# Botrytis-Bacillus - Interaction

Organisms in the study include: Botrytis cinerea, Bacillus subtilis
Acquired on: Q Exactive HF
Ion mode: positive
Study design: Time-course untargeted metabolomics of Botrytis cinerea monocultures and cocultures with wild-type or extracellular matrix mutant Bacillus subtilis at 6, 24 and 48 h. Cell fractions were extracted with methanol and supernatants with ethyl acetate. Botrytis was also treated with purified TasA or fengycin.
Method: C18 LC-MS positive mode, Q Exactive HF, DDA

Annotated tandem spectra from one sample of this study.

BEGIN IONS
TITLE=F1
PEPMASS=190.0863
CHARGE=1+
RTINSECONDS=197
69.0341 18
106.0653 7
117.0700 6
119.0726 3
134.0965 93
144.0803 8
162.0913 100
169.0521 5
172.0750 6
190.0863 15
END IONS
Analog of 6-Amino-2H-chromen-2-one (Nc1ccc2oc(=O)ccc2c1); mass difference +28.0313, +C2H4. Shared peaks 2, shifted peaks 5. That gives C11H11NO2 ([M+H]+). The link is tentative.
Peak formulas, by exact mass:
  106.0653 C7H8N+ (loss of C4H4O2)
  117.0700 C9H9+ (loss of C2H3NO2)
  134.0965 C9H12N+ (loss of C2O2)
  144.0803 C10H10N+ (loss of CH2O2)
  162.0913 C10H12NO+ (loss of CO)
  190.0863 C11H12NO2+ (precursor)

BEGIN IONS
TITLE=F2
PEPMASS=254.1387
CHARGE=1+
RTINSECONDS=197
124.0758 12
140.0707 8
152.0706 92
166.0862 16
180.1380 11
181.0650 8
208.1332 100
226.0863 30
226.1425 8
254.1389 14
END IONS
The ion is C13H20NO4+. (p = 1.00).
Peak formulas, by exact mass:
  124.0758 C7H10NO+ (loss of C6H10O3)
  140.0707 C7H10NO2+ (loss of C6H10O2)
  152.0706 C8H10NO2+ (loss of C5H10O2)
  166.0862 C9H12NO2+ (loss of C4H8O2)
  180.1380 C11H18NO+ (loss of C2H2O3)
  208.1332 C12H18NO2+ (loss of CH2O2)
  254.1389 C13H20NO4+ (precursor)

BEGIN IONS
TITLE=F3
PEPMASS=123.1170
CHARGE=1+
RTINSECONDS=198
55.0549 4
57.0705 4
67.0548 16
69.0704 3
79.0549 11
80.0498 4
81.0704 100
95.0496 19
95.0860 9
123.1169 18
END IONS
The ion is C9H15+. (p = 1.00).
Peak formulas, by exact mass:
  55.0549 C4H7+ (loss of C5H8)
  57.0705 C4H9+ (loss of C5H6)
  67.0548 C5H7+ (loss of C4H8)
  79.0549 C6H7+ (loss of C3H8)
  81.0704 C6H9+ (loss of C3H6)
  95.0860 C7H11+ (loss of C2H4)
  123.1169 C9H15+ (precursor)

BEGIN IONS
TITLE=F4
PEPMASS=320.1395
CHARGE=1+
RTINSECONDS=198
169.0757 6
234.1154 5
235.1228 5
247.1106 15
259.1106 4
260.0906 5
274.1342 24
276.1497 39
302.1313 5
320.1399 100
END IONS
Likely formula C19H17N3O2 ([M+H]+, ion C19H18N3O2+). (p = 0.71).
Peak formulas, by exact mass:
  169.0757 C11H9N2+ (loss of C8H9NO2)
  234.1154 C16H14N2+•
  235.1228 C16H15N2+ (loss of C3H3NO2)
  247.1106 C16H13N3+•
  274.1342 C18H16N3+ (loss of CH2O2)
  276.1497 C18H18N3+ (loss of CO2)
  320.1399 C19H18N3O2+ (precursor)

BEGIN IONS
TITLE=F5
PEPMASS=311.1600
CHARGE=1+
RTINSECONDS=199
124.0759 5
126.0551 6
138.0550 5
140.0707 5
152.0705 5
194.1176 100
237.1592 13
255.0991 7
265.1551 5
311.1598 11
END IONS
Likely formula C15H22N2O5 ([M+H]+, ion C15H23N2O5+). (p = 0.75).
Peak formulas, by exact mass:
  124.0759 C7H10NO+ (loss of C8H13NO4)
  126.0551 C6H8NO2+ (loss of C9H15NO3)
  138.0550 C7H8NO2+ (loss of C8H15NO3)
  140.0707 C7H10NO2+ (loss of C8H13NO3)
  152.0705 C8H10NO2+ (loss of C7H13NO3)
  194.1176 C11H16NO2+ (loss of C4H7NO3)
  255.0991 C11H15N2O5+ (loss of C4H8)
  265.1551 C14H21N2O3+ (loss of CH2O2)
  311.1598 C15H23N2O5+ (precursor)
